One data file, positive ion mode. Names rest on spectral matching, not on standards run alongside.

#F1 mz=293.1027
(147.0444 999) C9H7O2+; (119.0499 300) C8H7O+; (148.0475 103); (91.0544 35)
Ion formula C15H17O6+; adduct and structure open. Likely class: Cinnamic acids and derivatives. Retention time: 204 s.

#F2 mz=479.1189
(317.0662 999) C16H13O7+; (302.0425 218) C15H10O7+•; (318.0698 185); (303.0465 36)
Ion formula C22H23O12+; adduct and structure open. Likely class: Flavonoids. Retention time: 237 s.

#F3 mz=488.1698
(137.0606 999) C8H9O2+; (151.0758 963) C9H11O2+; (181.0870 888) C10H13O3+; (179.0495 759); (162.0225 481) C5H8NO3S+; (308.0905 423); (233.0573 318) C11H9N2O4+; (152.0796 143); (119.0487 125) C6H5N3+•; (130.0492 109); (234.0652 95); (144.0116 89) C5H6NO2S+; (182.0914 87); (170.0292 73); (291.0639 72) C13H11N2O6+; (138.0609 67); (309.0955 67); (485.3576 62)
C20H30N3O9S+; most likely C20H29N3O9S as [M+H]+. No structure assigned. Likely class: Carboxylic acids and derivatives. Retention time: 74 s.
Chance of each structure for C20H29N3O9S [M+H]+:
COc1cc(C(CCO)SCC(NC(=O)CCC(N)C(=O)O)C(=O)NCC(=O)O)ccc1O (in silico): 18%
COc1cc(CC(CO)SCC(NC(=O)CCC(N)C(=O)O)C(=O)NCC(=O)O)ccc1O: 6%
other: 76%

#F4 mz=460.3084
(460.3083 999) C27H42NO5+ (precursor); (442.2976 452) C27H40NO4+ loss of H2O; (424.2868 319) C27H38NO3+ loss of 2 H2O; (359.2603 169) C23H35O3+; (287.2026 155) C19H27O2+; (443.3011 134); (425.2897 105); (269.1919 103) C19H25O+; (416.3187 93) C26H42NO3+ loss of CO2; (144.0668 81) C6H10NO3+; (251.1812 65) C19H23+; (371.2601 47) C24H35O3+ loss of C3H7NO2; (360.2632 45); (126.0563 43) C6H8NO2+; (398.3079 38) C26H40NO2+ loss of CH2O3; (156.1034 38) C8H14NO2+; (341.2509 38) C23H33O2+; (288.2059 33)
Ion formula C27H42NO5+; adduct and structure open. Retention time: 216 s.

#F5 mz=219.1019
(174.0685 999) C11H10O2+•; (141.0713 574) C11H9+ loss of C2H6O3; (158.0739 431) C11H10O+•; (129.0713 381) C10H9+ loss of C3H6O3; (189.0912 366) C12H13O2+ loss of CH2O; (145.0656 322) C10H9O+ loss of C3H6O2; (201.0906 260); (128.0618 217) C10H8+•; (186.0690 217) C12H10O2+•; (175.0750 213); (131.0849 209); (157.0652 208) C11H9O+ loss of C2H6O2; (115.0570 185); (144.0559 182); (159.0779 180); (169.0676 179); (173.0599 157) C11H9O2+ loss of C2H6O; (131.0487 152)
Ion formula C13H15O3+; adduct and structure open. Retention time: 236 s.

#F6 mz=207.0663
(147.0451 999) C9H7O2+ loss of C2H4O2; (119.0498 884) C8H7O+ loss of C3H4O3; (91.0550 668) C7H7+; (149.0240 595) C8H5O3+ loss of C3H6O; (132.0217 393); (135.0451 378) C8H7O2+ loss of C3H4O2; (175.0393 220) C10H7O3+ loss of CH4O; (179.0712 213) C10H11O3+ loss of CO; (121.0298 199) C7H5O2+ loss of C4H6O2; (118.0424 176) C8H6O+•; (117.0343 164) C8H5O+ loss of C3H6O3; (134.0364 163) C8H6O2+•; (89.0394 157) C7H5+; (136.0516 152) C8H8O2+•; (129.0434 151); (107.0502 143) C7H7O+; (104.0267 141) C7H4O+•; (157.0415 136)
Ion formula C11H11O4+; adduct and structure open. Likely class: Cinnamic acids and derivatives. Retention time: 227 s.

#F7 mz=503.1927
(137.0603 999) C8H9O2+; (175.0766 478) C11H11O2+; (279.1016 299); (311.1292 283) C19H19O4+; (251.1072 251) C17H15O2+; (291.1026 226) C19H15O3+; (323.1278 219); (161.0601 197) C10H9O2+; (199.0767 175) C13H11O2+; (292.1087 175); (138.0635 136); (187.0771 116) C12H11O2+; (163.0776 93); (259.0753 91); (312.1310 85); (280.1061 83); (263.1084 71) C18H15O2+; (231.0792 69)
[M+H-H2O]+, C26H32O11, c1c(C=CCO)cc2c(c1OC)OC(c1ccc(OC3OC(CO)C(O)C(O)C3O)c(OC)c1)C2CO, Dehydrodiconiferyl alcohol 4-O-beta-D-glucopyranoside [level 2] A positional isomer or stereoisomer could give the same spectrum. Class: 2-arylbenzofuran flavonoids. Retention time: 243 s.

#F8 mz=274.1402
(95.0612 999) C5H7N2+; (190.0982 949) C10H12N3O+ loss of CH8O4; (238.1191 949) C11H16N3O3+ loss of 2 H2O; (220.1092 259) C11H14N3O2+ loss of 3 H2O; (194.0932 217) C9H12N3O2+ loss of C2H8O3; (112.0876 183) C5H10N3+; (154.0979 156) C7H12N3O+; (202.0982 145) C11H12N3O+ loss of H8O4; (124.0874 89) C6H10N3+; (191.1009 85); (239.1204 81); (96.0459 80) C5H6NO+; (178.0977 73) C9H12N3O+ loss of C2H8O4; (83.0619 70); (150.1056 66); (138.1036 65) C7H12N3+; (81.0349 62); (122.0703 61)
C11H20N3O5+; most likely C11H19N3O5 as [M+H]+. No structure assigned. Retention time: 13 s.
Chance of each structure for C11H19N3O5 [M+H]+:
O=CC(NCCc1c[nH]cn1)C(O)C(O)C(O)CO (in silico): 8%
O=C(CNCCc1cnc[nH]1)C(O)C(O)C(O)CO (in silico): 5%
other: 87%

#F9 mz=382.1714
(185.0818 999) C9H13O4+; (167.0707 771) C9H11O3+; (139.0758 539) C8H11O2+; (203.0914 391) C9H15O5+; (163.0385 238); (125.0596 161) C7H9O2+; (143.0708 159) C7H11O3+; (157.0878 97); (186.0840 96); (140.0779 74); (225.0748 65); (164.0414 60); (175.0984 51) C8H15O4+; (168.0729 48); (127.0417 46); (204.0989 44); (97.0655 41) C6H9O+; (123.0796 38)
C15H28NO10+; most likely C15H24O10 as [M+NH4]+. No structure assigned. Retention time: 130 s.

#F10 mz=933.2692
(317.0675 999) C16H13O7+; (479.1208 198) C22H23O12+; (771.2160 192) C37H39O18+; (318.0708 170); (933.2688 131) C43H49O23+ (precursor); (772.2194 82); (930.4729 72); (480.1242 49); (931.4762 38)
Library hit: Petunidin-3-coumaroyl rutinoside-5-glucoside; C43H49O23; [M]+; COc1cc(-c2[o+]c3cc(O)cc(OC4OC(CO)C(O)C(O)C4O)c3cc2OC2OC(COC3OC(C)C(OC(=O)C=Cc4ccc(O)cc4)C(O)C3O)C(O)C(O)C2O)cc(O)c1O. No standard was run, so an isomer is possible. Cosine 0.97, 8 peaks. Retention time: 222 s.

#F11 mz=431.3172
(273.2224 999) C19H29O+; (161.1338 814) C12H17+; (255.2112 576) C19H27+; (274.2258 186); (147.1187 142); (162.1346 124); (256.2146 106); (159.1176 70) C12H15+; (173.1317 42); (185.1385 41); (163.1110 39); (135.1177 38); (145.1011 38); (133.1042 36); (199.1499 33); (149.1308 33); (213.1602 31)
C27H43O4+; most likely C27H42O4 as [M+H]+. No structure assigned. Retention time: 299 s.

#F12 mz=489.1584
(317.0852 999) C11H18NaO9+; (489.1591 269) C19H30NaO13+ (precursor); (195.0638 205) C8H12NaO4+; (318.0881 141); (147.0449 50) C9H7O2+
C19H30NaO13+; most likely C19H30O13 as [M+Na]+. No structure assigned. Retention time: 208 s.

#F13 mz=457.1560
(145.0503 999) C6H9O4+; (127.0398 562) C6H7O3+; (133.0507 500) C5H9O4+; (85.0298 488) C4H5O2+; (115.0394 405) C5H7O3+; (97.0294 360) C5H5O2+; (163.0607 222) C6H11O5+; (73.0297 123) C3H5O2+; (109.0293 103) C6H5O2+; (163.0406 96) C9H7O3+; (241.0741 85); (146.0538 85); (147.0449 83) C9H7O2+; (259.0827 76) C11H15O7+; (99.0456 62); (295.1044 58) C11H19O9+; (91.0418 47); (87.0476 46)
Ion formula C17H29O14+; adduct and structure open. Likely class: Organooxygen compounds. Retention time: 180 s.

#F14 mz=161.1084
(144.0810 999) C10H10N+ loss of NH3; (143.0738 441) C10H9N+•; (117.0675 190); (115.0556 161) C9H7+ loss of CH6N2; (145.0847 125); (155.0607 124); (128.0529 31)
Ion formula C10H13N2+; adduct and structure open. Likely class: Indoles and derivatives. Retention time: 76 s.

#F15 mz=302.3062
(302.3066 999) C18H40NO2+ (precursor); (284.2958 134) C18H38NO+ loss of H2O; (106.0862 103); (102.0928 40); (88.0772 29)
Ion formula C18H40NO2+; adduct and structure open. Retention time: 385 s.

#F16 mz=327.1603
(137.0602 999) C8H9O2+; (151.0770 209) C9H11O2+; (145.0634 165); (163.0758 151) C10H11O2+; (195.0580 140); (131.0493 126) C9H7O+; (133.0661 93) C9H9O+; (138.0628 90); (187.0759 76) C12H11O2+; (295.1341 70) C19H19O3+ loss of CH4O; (174.0657 60); (235.1088 57); (157.0646 55); (263.1074 55) C18H15O2+ loss of C2H8O2; (245.0985 49) C18H13O+ loss of C2H10O3; (177.0466 45); (121.0589 40); (264.1142 39)
Ion formula C20H23O4+; adduct and structure open. Retention time: 437 s.
Chance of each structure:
Secoisolariciresinol, COc1cc(CC(CO)C(CO)Cc2ccc(O)c(OC)c2)ccc1O as [M+H-2H2O]+: 30%
COc1ccc2c(c1)CC(C1COc3ccc(OC)cc3C1)CO2 as [M+H]+: 3%
other: 67%

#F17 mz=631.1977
(307.0936 999) C14H15N2O6+; (349.1044 451) C16H17N2O7+; (174.0556 343) C10H8NO2+; (216.0659 340) C12H10NO3+; (146.0603 309) C9H8NO+; (188.0709 296) C11H10NO2+; (289.0817 237) C11H15NO8+•; (261.0879 166) C13H13N2O4+; (308.0958 154); (331.0905 101) C10H19O12+; (350.1047 91); (303.0976 75) C15H15N2O5+; (192.0665 72) C10H10NO3+; (469.1436 67); (134.0444 64); (290.0874 62); (212.0693 56); (240.0655 42)
C26H35N2O16+; most likely C26H34N2O16 as [M+H]+. No structure assigned. Retention time: 80 s.
Chance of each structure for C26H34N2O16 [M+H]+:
O=C(O)CC(NC(=O)CC1C(=O)N(C2OC(CO)C(OC3OC(CO)C(O)C(O)C3O)C(O)C2O)c2ccccc21)C(=O)O: 10%
O=C(O)CC(NC(=O)Cc1cn(C2OC(CO)C(O)C(O)C2OC2OC(CO)C(O)C(O)C2O)c2cccc(O)c12)C(=O)O (in silico): 3%
other: 87%

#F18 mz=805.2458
(335.0770 999) C16H15O8+; (167.0342 497) C8H7O4+; (209.0461 447) C10H9O5+; (336.0815 200); (317.0641 137); (210.0490 109); (359.0770 76) C18H15O8+; (644.0107 75); (168.0377 63); (337.0859 49); (479.1155 45); (195.0324 37); (341.0591 34); (377.0909 34)
C34H45O22+; most likely C34H44O22 as [M+H]+. No structure assigned. Likely class: Flavonoids. Retention time: 157 s.

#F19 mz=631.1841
(631.1841 999) C25H36NaO17+ (precursor); (479.1382 375) C17H28NaO14+; (480.1428 68); (599.1578 37); (317.0799 29); (495.1028 24) C18H23O16+; (469.1353 22) C19H26NaO12+; (347.0953 20) C12H20NaO10+; (481.1430 19); (437.1059 18) C18H22NaO11+
C25H36NaO17+; most likely C25H36O17 as [M+Na]+. No structure assigned. Retention time: 178 s.

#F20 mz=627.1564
(303.0505 999) C15H11O7+; (319.0453 221) C15H11O8+; (304.0533 160); (320.0489 40); (145.0503 32)
Ion formula C27H31O17+; adduct and structure open. Likely class: Flavonoids. Retention time: 211 s.
Chance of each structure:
Delphinidin 3,5-diglucoside, OCC1OC(Oc2cc3c(OC4OC(CO)C(O)C(O)C4O)cc(O)cc3[o+]c2-c2cc(O)c(O)c(O)c2)C(O)C(O)C1O as [M]+: 17%
q-Gal-glu, O=c1c(OC2OC(CO)C(O)C(O)C2O)c(-c2ccc(O)c(O)c2)oc2cc(OC3OC(CO)C(O)C(O)C3O)cc(O)c12 as [M+H]+: 8%
other: 75%

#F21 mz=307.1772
(177.0553 999) C10H9O3+ feruloyl acylium; (145.0292 391) C9H5O2+; (178.0593 118); (307.1756 77) C15H23N4O3+ (precursor); (117.0340 53) C8H5O+; (149.0596 52) C9H9O2+ (*C=Cc1ccc(O)c(OC)c1); (146.0311 34)
Level 2: Feruloyl agmatine | C15H22N4O3 | [M+H]+ | COc1cc(C=CC(=O)NCCCCN=C(N)N)ccc1O. Retention time: 192 s.

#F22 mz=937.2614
(321.0618 999) C15H13O8+; (293.1030 736) C15H17O6+; (147.0450 628) C9H7O2+; (303.0510 302) C15H11O7+; (195.0297 255) C9H7O5+; (153.0191 221) C7H5O4+; (317.0668 186) C16H13O7+; (322.0644 177); (294.1068 131); (465.1036 65) C21H21O12+; (304.0532 58); (148.0489 57); (933.4888 56); (127.0389 55) C6H7O3+; (318.0704 49); (757.1970 43); (213.0924 42) C14H13O2+; (275.0923 41) C15H15O5+
C42H49O24+; most likely C42H48O24 as [M+H]+. No structure assigned. Retention time: 214 s.

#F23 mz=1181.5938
(273.2219 999) C19H29O+; (1181.5946 939) C56H93O26+ (precursor); (147.0657 662) C6H11O4+; (417.3373 636) C27H45O3+; (255.2116 462) C19H27+; (1019.5414 363); (129.0551 358) C6H9O3+; (309.1185 270) C12H21O9+; (279.1082 262) C11H19O8+; (163.0608 235) C6H11O5+; (145.0502 199) C6H9O4+; (1020.5455 197); (274.2254 191); (418.3401 187); (579.3895 187); (133.0505 180) C5H9O4+; (167.1073 158) C10H15O2+; (243.0867 129) C11H15O6+
Ion formula C56H93O26+; adduct and structure open. Likely class: Steroids and steroid derivatives. Retention time: 283 s.

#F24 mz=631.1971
(307.0936 999) C14H15N2O6+; (349.1031 490) C13H19NO10+•; (216.0663 348) C12H10NO3+; (146.0610 332) C9H8NO+; (174.0559 330) C10H8NO2+; (188.0711 305) C11H10NO2+; (289.0818 240) C11H15NO8+•; (261.0862 176) C10H15NO7+•; (308.0973 167); (192.0664 91) C10H10NO3+; (350.1068 84); (331.0921 81); (134.0448 71) C4H8NO4+; (469.1473 64) C20H25N2O11+; (303.0967 52); (290.0853 48); (451.1379 47) C20H23N2O10+; (147.0633 46)
C26H35N2O16+; most likely C26H34N2O16 as [M+H]+. No structure assigned. Retention time: 37 s.
Chance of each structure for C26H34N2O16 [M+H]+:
O=C(O)CC(NC(=O)CC1C(=O)N(C2OC(CO)C(OC3OC(CO)C(O)C(O)C3O)C(O)C2O)c2ccccc21)C(=O)O: 10%
O=C(O)CC(NC(=O)Cc1cn(C2OC(CO)C(O)C(O)C2OC2OC(CO)C(O)C(O)C2O)c2cccc(O)c12)C(=O)O (in silico): 3%
other: 87%

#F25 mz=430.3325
(430.3326 999) C27H44NO3+ (precursor); (412.3219 273) C27H42NO2+ loss of H2O; (394.3118 208) C27H40NO+ loss of 2 H2O; (114.0916 83) C6H12NO+; (413.3237 71); (395.3127 56); (287.2005 48); (269.1902 26) C19H25O+; (414.3318 22); (251.1843 19); (126.1296 18); (281.2245 12); (124.1124 12) C8H14N+; (145.1024 12) C11H13+; (133.1018 12) C10H13+; (70.0681 11); (379.2841 11); (428.3129 9)
C27H44NO3+; most likely C27H43NO3 as [M+H]+. No structure assigned. Retention time: 245 s.
Chance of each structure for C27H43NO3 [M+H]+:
CC1CCC2(NC1)OC1CC3C4C(O)C=C5CC(O)CCC5(C)C4CCC3(C)C1C2C: 38%
Peiminine, CC1CCC2N(C1)CC1C3CC4C(CC(=O)C5CC(O)CCC54C)C3CCC1C2(C)O: 4%
other: 58%

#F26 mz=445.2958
(271.2073 999) C19H27O+; (253.1953 535) C19H25+; (427.2852 478) C27H39O4+ loss of H2O; (409.2737 453); (159.1171 431) C12H15+; (147.1176 292) C11H15+; (289.2209 279); (145.1013 268) C11H13+; (254.1963 241); (410.2779 201); (173.1347 190); (272.2105 169); (381.2808 159) C26H37O2+ loss of CH2O2 + H2O; (143.0875 157); (133.1028 153) C10H13+; (135.1187 148); (363.2688 146) C26H35O+ loss of CH6O4; (157.1040 139)
Ion formula C27H41O5+; adduct and structure open. Retention time: 262 s.

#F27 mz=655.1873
(331.0815 999) C17H15O7+; (332.0858 191); (493.1329 105); (333.0894 36)
Ion formula C29H35O17+; adduct and structure open. Retention time: 241 s.

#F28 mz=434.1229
(127.0395 999) C6H7O3+; (179.0487 695); (162.0233 648) C5H8NO3S+; (233.0601 563); (144.0123 204) C5H6NO2S+; (116.0166 165) C4H6NOS+; (76.0230 153); (130.0509 131) C5H8NO3+; (308.0917 129) C10H18N3O6S+; (187.0540 120) C7H11N2O2S+; (120.0813 101) C8H10N+; (142.0318 99); (170.0293 95); (128.0444 94); (291.0644 76); (166.0851 74); (180.0499 72); (84.0468 67)
C16H24N3O9S+; most likely C16H23N3O9S as [M+H]+. No structure assigned. Likely class: Carboxylic acids and derivatives. Retention time: 31 s.

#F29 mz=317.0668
(302.0422 999) C15H10O7+•; (317.0673 345) C16H13O7+ (precursor); (303.0454 172); (301.0369 139) C15H9O7+ loss of CH4; (274.0476 66); (228.0430 47)
[M+H]+, C16H12O7, COc1c(-c2ccc(O)c(O)c2)oc2cc(O)cc(O)c2c1=O, 3-O-methylquercetin [level 2] Ambiguous: Azaleatin (COc1cc(O)cc2oc(-c3ccc(O)c(O)c3)c(O)c(=O)c12) fits too. Belongs to Phenylpropanoids and polyketides / Flavonoids. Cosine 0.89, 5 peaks. Retention time: 283 s.

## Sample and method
Source given for the study: food metagenome
Acquired on: maXis
Preparation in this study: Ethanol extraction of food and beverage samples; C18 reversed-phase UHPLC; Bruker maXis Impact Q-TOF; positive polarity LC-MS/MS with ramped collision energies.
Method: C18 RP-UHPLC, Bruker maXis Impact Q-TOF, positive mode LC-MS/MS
Material: food and beverage
Extract: ethanol
Dataset: Global Foodomics dataset 3500
Accession: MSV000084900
